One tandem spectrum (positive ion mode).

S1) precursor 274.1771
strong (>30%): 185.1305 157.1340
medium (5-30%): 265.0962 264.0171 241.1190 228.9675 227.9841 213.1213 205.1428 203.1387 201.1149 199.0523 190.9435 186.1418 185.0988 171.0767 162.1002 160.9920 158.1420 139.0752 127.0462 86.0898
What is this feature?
Likely formula C12H23N3O4 ([M+H]+, ion C12H24N3O4+). Estimated probability 0.90. Retention time: 0.7 min.
Structure candidates for C12H23N3O4 [M+H]+, most likely first: Ala-Leu-Ala, CC(C)CC(NC(=O)C(C)N)C(=O)NC(C)C(=O)O: 0.22 | Ala-Ile-Ala, CCC(C)C(NC(=O)C(C)N)C(=O)NC(C)C(=O)O: 0.06 | none of these: 0.72
Peak formulas, by exact mass: 205.1428 C10H21O4+ loss of C2H3N3 | 203.1387 C9H19N2O3+ loss of C3H5NO | 171.0767 C7H11N2O3+ | 157.1340 C8H17N2O+ | 139.0752 C8H11O2+

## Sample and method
Sample origin: Homo sapiens
Instrument: impact
Preparation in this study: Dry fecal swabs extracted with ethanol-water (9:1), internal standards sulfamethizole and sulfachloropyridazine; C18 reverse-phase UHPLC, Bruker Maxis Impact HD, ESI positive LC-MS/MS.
Material: feces
Time: day 6
Method: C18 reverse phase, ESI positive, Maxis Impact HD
Clinical group: healthy
Extract: ethanol-water (9:1)
Title: Malawi Legume Study
